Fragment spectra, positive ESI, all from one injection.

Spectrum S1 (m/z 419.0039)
Major, 20-100% at m/z 221.019 [C6H11ClNaO5+] / 238.985 [C6H10Cl2NaO4+] / 419.004 [C12H19Cl3NaO8+ precursor].
Minor, 0-20% at m/z 203.008 [C6H9ClNaO4+].
Sucralose, OCC1OC(OC2(CCl)OC(CCl)C(O)C2O)C(O)C(O)C1Cl or a close isomer (C12H19Cl3O8, [M+Na]+). Retention time: 718 s.
Ranked candidates for C12H19Cl3O8 [M+Na]+: Sucralose, OCC1OC(OC2(CCl)OC(CCl)C(O)C2O)C(O)C(O)C1Cl 50%; none of these 50%

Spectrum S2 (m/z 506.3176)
Major, 20-100% at m/z 89.060 [C4H9O2+] / 133.086 [C6H13O3+].
Minor, 0-20% at m/z 57.034 / 87.044 [C4H7O2+] / 101.060 / 131.070 [C6H11O3+] / 145.086 / 177.112 [C8H17O4+] / 189.112.
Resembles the [M+NH4]+ spectrum of undecaethylene glycol (OCCOCCOCCOCCOCCOCCOCCOCCOCCOCCOCCO, m/z 520.3328); the precursor differs by -CH2. Formula C21H44O12, [M+NH4]+. Most simply one CH2 fewer (demethylated form or lower homolog), position undetermined. The scaffold is a hypothesis. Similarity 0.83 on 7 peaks. Retention time: 718 s.

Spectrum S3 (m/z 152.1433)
Major, 20-100% at m/z 120.056 / 135.117 [C10H15+] / 152.144 [C10H18N+ precursor].
Minor, 0-20% at m/z 104.964 / 105.964 / 110.060 / 122.974 / 123.974 / 134.060.
The ion is C10H18N+. Class: Organonitrogen compounds. Retention time: 724 s.

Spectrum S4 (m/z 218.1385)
Major, 20-100% at m/z 85.029 [C4H5O2+] / 88.076 [C4H10NO+] / 109.101 [C8H13+] / 155.107 [C9H15O2+] / 156.074 / 158.017 / 162.113 [C7H16NO3+] / 172.133 [C9H18NO2+] / 173.118 [C9H17O3+].
Minor, 0-20% at m/z 55.054 / 58.065 / 67.054 [C5H7+] / 70.065 [C4H8N+] / 82.097 / 84.053 / 86.068 / 111.044 [C6H7O2+] / 112.048 / 119.086 / 123.002 / 126.092 [C7H12NO+] / 129.986 / 137.097 [C9H13O+] / 144.002 / 144.103 [C7H14NO2+] / 150.078 / 155.071 [C8H11O3+] / 172.033 / 173.081 [C8H13O4+] / 174.085 / 176.071 / 190.087 / 200.071 / 200.108 / 200.165 / 200.990.
The ion is C10H20NO4+. Retention time: 725 s.

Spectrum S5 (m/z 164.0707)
Major, 20-100% at m/z 164.071 [C9H10NO2+ precursor].
Minor, 0-20% at m/z 72.937 / 90.948 / 99.936 / 105.935 / 108.045 [C6H6NO+] / 108.081 [C7H10N+] / 108.089 / 110.061 [C6H8NO+] / 117.946 / 122.060 [C7H8NO+] / 123.946 / 131.961 / 131.975 / 135.957 / 136.076 [C8H10NO+] / 136.084 / 136.112 / 145.990 / 146.060 [C9H8NO+] / 146.096 / 146.105 / 149.961 / 149.972.
Likely formula C9H9NO2 ([M+H]+, ion C9H10NO2+). Retention time: 732 s.
Ranked candidates for C9H9NO2 [M+H]+: 1,6,7,8-tetrahydroquinoline-2,5-dione, O=C1CCCc2[nH]c(=O)ccc21 6%; 3-(4-methyl-6-oxo-1H-pyridin-3-yl)prop-2-enal, Cc1cc(=O)[nH]cc1C=CC=O 4%; O=C1CC2(C(=O)N1)C1CC13CC32 4%; none of these 86%

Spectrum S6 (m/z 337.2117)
Major, 20-100% at m/z 72.081 [C4H10N+] / 98.097 [C6H12N+] / 116.107 [C6H14NO+] / 319.202 [C18H27N2O3+] / 337.212 [C18H29N2O4+ precursor].
Minor, 0-20% at m/z 56.050 [C3H6N+] / 74.060 [C3H8NO+] / 218.118 [C13H16NO2+] / 260.128 [C15H18NO3+].
[M+H]+, C18H28N2O4, CCCC(=O)Nc1ccc(OCC(O)CNC(C)C)c(C(C)=O)c1, Acebutolol [level 2] No standard was run, so an isomer is possible. (Organic oxygen compounds > Organooxygen compounds). Retention time: 741 s.

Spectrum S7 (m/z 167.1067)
Major, 20-100% at m/z 84.960 / 107.086 [C8H11+] / 109.065 [C7H9O+] / 121.101 [C9H13+] / 149.096 [C10H13O+] / 167.107 [C10H15O2+ precursor].
Minor, 0-20% at m/z 79.054 [C6H7+] / 81.070 [C6H9+] / 93.070 [C7H9+] / 95.086 [C7H11+] / 97.065 [C6H9O+] / 102.915 / 102.971 / 107.049 [C7H7O+] / 111.044 [C6H7O2+] / 111.081 [C7H11O+] / 120.925 / 121.017 / 121.065 [C8H9O+] / 123.081 [C8H11O+] / 123.117 [C9H15+] / 125.060 [C7H9O2+] / 125.096 [C8H13O+] / 126.092 / 131.086 [C10H11+] / 134.956 / 135.044 / 139.076 [C8H11O2+] / 139.112 [C9H15O+] / 149.024 / 149.060 / 149.133 / 150.951 / 152.952 / 152.967 / 154.967.
The ion is C10H15O2+. Retention time: 746 s.

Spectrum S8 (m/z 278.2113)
Major, 20-100% at m/z 91.054 [C7H7+] / 186.149 [C10H20NO2+] / 278.211 [C17H28NO2+ precursor].
Minor, 0-20% at m/z 58.065 [C3H8N+] / 119.086.
Likely formula C17H28NO2 ([M]+, ion C17H28NO2+). Class: Benzene and substituted derivatives. Retention time: 747 s.
Ranked candidates for C17H28NO2 [M]+: C[N+](C)(CCCCCCCC(=O)O)Cc1ccccc1 (in silico) 24%; none of these 76%

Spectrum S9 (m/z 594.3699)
Major, 20-100% at m/z 89.060 [C4H9O2+] / 133.086 [C6H13O3+].
Minor, 0-20% at m/z 57.034 / 87.044 [C4H7O2+] / 101.060 [C5H9O2+] / 107.070 / 131.070 / 145.086 [C7H13O3+] / 177.112 [C8H17O4+].
Likely formula C25H52O14 ([M+NH4]+, ion C25H56NO14+). Class: Glycerolipids. Retention time: 751 s.
Ranked candidates for C25H52O14 [M+NH4]+: OCCOCCOCCOCCOCCOCCOCC(O)COCCOCCOCCOCCOCCO (in silico) 7%; OCCOCCOCCOCCOCCOCCOCCOCCOCCOCCOCCOCC(O)CO (in silico) 5%; COC(O)COCCOCCOCCOCCOCCOCCOCCOCCOCCOCCOCCO 4%; OCCOCCOCCOCCOCCOCCOCCOCC(O)COCCOCCOCCOCCO (in silico) 3%; none of these 81%

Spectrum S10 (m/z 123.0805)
Major, 20-100% at m/z 81.070 [C6H9+] / 123.081 [C8H11O+ precursor].
Minor, 0-20% at m/z 54.058 / 55.018 / 55.054 [C4H7+] / 57.070 [C4H9+] / 58.933 / 60.938 / 67.054 [C5H7+] / 69.070 / 72.937 / 77.941 / 78.949 / 79.054 [C6H7+] / 80.050 / 81.034 [C5H5O+] / 90.948 / 91.054 [C7H7+] / 93.070 [C7H9+] / 93.936 / 94.944 / 95.049 [C6H7O+] / 95.086 [C7H11+] / 95.952 / 96.045 / 102.138 / 104.964 / 105.045 / 105.070 [C8H9+] / 106.944 / 108.057 [C7H8O+•] / 108.959 / 121.066.
The ion is C8H11O+. Class: Phenols. Retention time: 751 s.

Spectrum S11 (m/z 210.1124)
Major, 20-100% at m/z 124.076 [C7H10NO+] / 140.107 [C8H14NO+] / 164.107 [C10H14NO+] / 192.102 [C11H14NO2+] / 210.112 [C11H16NO3+ precursor].
Minor, 0-20% at m/z 55.934 / 62.019 / 81.070 / 83.086 / 95.086 [C7H11+] / 123.081 [C8H11O+] / 126.063 / 127.832 / 128.107 [C7H14NO+] / 133.949 / 133.960 / 134.097 [C9H12N+] / 136.076 [C8H10NO+] / 136.112 [C9H14N+] / 137.096 [C9H13O+] / 147.080 [C10H11O+] / 150.091 [C9H12NO+] / 150.100 / 150.951 / 151.959 / 162.951 / 165.091 [C10H13O2+] / 165.938 / 178.946 / 180.962 / 182.118 [C10H16NO2+] / 192.138 / 195.960.
Likely formula C11H15NO3 ([M+H]+, ion C11H16NO3+). Retention time: 761 s.

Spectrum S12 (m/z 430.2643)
Major, 20-100% at m/z 89.060 [C4H9O2+] / 113.060 [C6H9O2+] / 133.086 [C6H13O3+].
Minor, 0-20% at m/z 73.029 / 87.044 [C4H7O2+] / 103.039 / 131.070 [C6H11O3+] / 175.097 / 177.112 [C8H17O4+] / 220.097 / 287.158 / 430.259.
Likely formula C18H36O10 ([M+NH4]+, ion C18H40NO10+). Retention time: 766 s.
Ranked candidates for C18H36O10 [M+NH4]+: O=C(O)CCCOCCOCCOCCOCCOCCOCCOCCO (in silico) 8%; COC(=O)CCOCCOCCOCCOCCOCCOCCOCCO 8%; O=CCOCCOCCOCCOCCOCCOCCOCCOCCO (in silico) 4%; none of these 80%

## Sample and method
Mass spectrometer: Q Exactive HF
Study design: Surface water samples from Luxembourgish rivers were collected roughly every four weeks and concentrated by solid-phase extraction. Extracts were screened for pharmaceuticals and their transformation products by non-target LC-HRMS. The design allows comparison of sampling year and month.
Run details: extract: solid-phase extraction (HLB disk), acetonitrile/water 10:90; setting: river, Luxembourg monitoring; material: river surface water; method: LC-HRMS Q Exactive HF, positive mode
Data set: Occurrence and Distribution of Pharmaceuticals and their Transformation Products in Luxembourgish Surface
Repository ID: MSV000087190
